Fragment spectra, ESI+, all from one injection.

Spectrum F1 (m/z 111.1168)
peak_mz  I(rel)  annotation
88.9524  86
77.0130  49
70.9420  226
70.0290  29
69.0702  1000  C5H9+ (loss of C3H6)
68.0078  25
56.9653  17
55.0547  287  C4H7+ (loss of C4H8)
53.0392  22
53.0028  37
ID: Ion formula C8H15+; adduct and structure open. Retention 4.2 min.

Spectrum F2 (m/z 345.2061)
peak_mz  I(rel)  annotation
345.2054  197  precursor
313.9799  38
303.0879  38
272.9939  35
271.2045  40
261.1462  42
253.1956  64  C19H25+ (loss of C2H4O4)
85.0649  1000  C5H9O+
64.9778  44
53.9760  26
ID: Ion formula C21H29O4+; adduct and structure open. Retention 4.0 min.

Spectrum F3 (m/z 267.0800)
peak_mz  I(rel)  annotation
267.0798  313  precursor
164.0706  491  C9H10NO2+
164.0531  618  C9H10NS+
162.0223  57  C5H8NO3S+
130.0652  67  C9H8N+
121.0109  51  C7H5S+
118.0652  171  C8H8N+
116.0164  115  C4H6NOS+
106.0652  1000  C7H8N+
86.0059  51  C3H4NS+
ID: C12H15N2O3S+; most likely C12H14N2O3S as [M+H]+. No structure assigned. Class: Carboxylic acids and derivatives. Retention 3.0 min.
Possible structures for C12H14N2O3S [M+H]+ (probability): O=C(O)CNC(=O)C1CSC(c2ccccc2)N1 (in silico), p=0.20 | (2-aminoacetyl) 2-phenyl-1,3-thiazolidine-4-carboxylate, NCC(=O)OC(=O)C1CSC(c2ccccc2)N1, p=0.04 | not listed, p=0.76

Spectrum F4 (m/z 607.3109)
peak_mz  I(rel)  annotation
318.1660  499  C13H24N3O6+
282.1447  81  C13H20N3O4+
221.1124  61  C8H17N2O5+
203.1021  61  C8H15N2O4+
199.1080  407  C9H15N2O3+
171.1128  258  C8H15N2O2+
143.0819  72  C6H11N2O2+
120.0809  831  C8H10N+
74.0604  56  C3H8NO+
70.0655  1000  C4H8N+
ID: C28H43N6O9+; most likely C28H42N6O9 as [M+H]+. No structure assigned. Retention 2.5 min.
Possible structures for C28H42N6O9 [M+H]+ (probability): CC(N)C(=O)NC(C)C(=O)NC(Cc1ccccc1)C(=O)N1CCCC1C(=O)NC(C(=O)NC(C(=O)O)C(C)O)C(C)O (in silico), p=0.18 | not listed, p=0.82

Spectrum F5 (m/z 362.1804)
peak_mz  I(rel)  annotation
362.1801  1000  precursor
249.0957  756  C9H14N4NaO3+
231.0854  621  C9H12N4NaO2+
188.0433  150  C7H7N3NaO2+
178.0592  208  C6H9N3NaO2+
129.1022  320  C6H13N2O+
112.0370  166  C3H7NNaO2+
86.0965  61  C5H12N+
84.0810  202  C5H10N+
72.0810  98  C4H10N+
ID: C15H25N5NaO4+; most likely C15H25N5O4 as [M+Na]+. No structure assigned. Retention 0.4 min.
Possible structures for C15H25N5O4 [M+Na]+ (probability): CCC(C)C(NC(=O)C(Cc1cnc[nH]1)NC(=O)C(C)N)C(=O)O, p=0.06 | CC(C)CC(NC(=O)C(Cc1cnc[nH]1)NC(=O)C(C)N)C(=O)O, p=0.04 | not listed, p=0.90

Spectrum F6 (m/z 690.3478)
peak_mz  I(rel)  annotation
366.9182  88
312.1559  155
280.1306  110  C14H14N7+
197.1286  136  C10H17N2O2+
169.1335  700  C9H17N2O+
86.0965  153  C5H12N+
72.0812  166  C4H10N+
70.0655  1000  C4H8N+
69.9965  67
ID: Ion formula C32H48N7O10+; adduct and structure open. Class: Carboxylic acids and derivatives. Retention 3.0 min.

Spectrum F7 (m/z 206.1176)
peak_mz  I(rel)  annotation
206.1171  1000  precursor
189.0908  220  C12H13O2+ (loss of NH3)
165.1134  156
165.0910  108  C10H13O2+ (loss of C2H3N)
162.1277  202  C11H16N+ (loss of CO2)
149.0598  197  C9H9O2+ (loss of C3H7N)
148.0868  115
124.0874  101
123.0441  302  C7H7O2+ (loss of C5H9N)
58.0656  551  C3H8N+
ID: Ion formula C12H16NO2+; adduct and structure open. Retention 11.8 min.

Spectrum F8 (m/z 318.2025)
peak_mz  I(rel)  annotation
187.1079  255  C8H15N2O3+
171.1647  71
159.1130  1000  C7H15N2O2+
132.1015  67  C6H14NO2+
87.0552  73  C3H7N2O+
86.0964  105  C5H12N+
72.0810  145  C4H10N+
70.9155  63
ID: C14H28N3O5+; most likely C14H27N3O5 as [M+H]+. No structure assigned. Retention 2.1 min.
Possible structures for C14H27N3O5 [M+H]+ (probability): Ser-Val-Leu, CC(C)CC(NC(=O)C(NC(=O)C(N)CO)C(C)C)C(=O)O, p=0.15 | Ser-Val-Ile, CCC(C)C(NC(=O)C(NC(=O)C(N)CO)C(C)C)C(=O)O, p=0.12 | not listed, p=0.73

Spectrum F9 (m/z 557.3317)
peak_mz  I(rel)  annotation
341.2186  147
229.1550  89  C11H21N2O3+
228.1331  473  C8H16N6O2+•
217.1186  695  C9H17N2O4+
200.1396  1000  C9H18N3O2+
155.1194  81
129.1026  85  C6H13N2O+
86.0965  754  C5H12N+
72.0810  92  C4H10N+
70.0655  880  C4H8N+
ID: C25H45N6O8+; most likely C25H44N6O8 as [M+H]+. No structure assigned. Retention 2.8 min.

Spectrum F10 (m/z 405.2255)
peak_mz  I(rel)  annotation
405.2251  1000  precursor
388.2170  13
387.2144  112  C21H32NaO5+ (loss of H2O)
ID: C21H34NaO6+; most likely C21H34O6 as [M+Na]+. No structure assigned. Retention 3.0 min.
Possible structures for C21H34O6 [M+Na]+ (probability): Sarcostin, CC(O)C1(O)CCC2(O)C3(O)CC=C4CC(O)CCC4(C)C3CC(O)C12C, p=0.16 | CC(O)C1(O)CCC2(O)C3CC=C4CC(O)CCC4(C)C3C(O)C2(O)C1C, p=0.03 | not listed, p=0.81

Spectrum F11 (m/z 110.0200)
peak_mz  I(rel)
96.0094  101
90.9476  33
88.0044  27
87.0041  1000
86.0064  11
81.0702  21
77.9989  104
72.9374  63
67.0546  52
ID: No confident match or formula. Retention 6.6 min.

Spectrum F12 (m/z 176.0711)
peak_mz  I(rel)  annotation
176.0706  1000  precursor
158.0604  78  C10H8NO+ (loss of H2O)
148.0757  191  C9H10NO+ (loss of CO)
140.9345  30
134.0598  71  C8H8NO+ (loss of C2H2O)
125.0027  37
123.9053  31
72.0809  42
70.0654  27
60.0598  26
ID: Ion formula C10H10NO2+; adduct and structure open. Retention 2.5 min.

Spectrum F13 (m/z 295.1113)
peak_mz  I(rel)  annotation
295.1103  393  precursor
206.0641  139  C11H12NOS+ (loss of C3H7NO2)
192.1027  341  C11H14NO2+
166.0862  724  C9H12NO2+
136.0756  68  C8H10NO+
120.0807  808  C8H10N+
102.0373  1000  C4H8NS+
85.0109  448  C4H5S+
ID: C14H19N2O3S+; most likely C14H18N2O3S as [M+H]+. No structure assigned. Class: Carboxylic acids and derivatives. Retention 3.0 min.
Possible structures for C14H18N2O3S [M+H]+ (probability): CC1NC(C(=O)NC(Cc2ccccc2)C(=O)O)CS1, p=0.20 | not listed, p=0.80

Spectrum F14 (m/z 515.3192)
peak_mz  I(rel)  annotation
408.1646  58
405.1861  60
327.2034  249  C15H27N4O4+
324.0210  57
270.1815  69  C13H24N3O3+
228.1351  206  C10H18N3O3+
199.1441  211  C10H19N2O2+
171.1494  308  C9H19N2O+
129.1028  119  C6H13N2O+
72.0811  1000  C4H10N+
ID: C23H43N6O7+; most likely C23H42N6O7 as [M+H]+. No structure assigned. Retention 2.0 min.

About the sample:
Source: Rattus norvegicus
Instrument: Q Exactive
Study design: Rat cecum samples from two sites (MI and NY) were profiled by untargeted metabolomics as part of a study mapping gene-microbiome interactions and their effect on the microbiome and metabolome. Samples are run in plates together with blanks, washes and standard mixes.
Setting: site NY
Method: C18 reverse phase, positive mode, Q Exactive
Material: cecum
Extract: 50% MeOH
Dataset: CMI - SEED - Cecum Metabolomics
Tags: rat, cecum, SEED, CMI
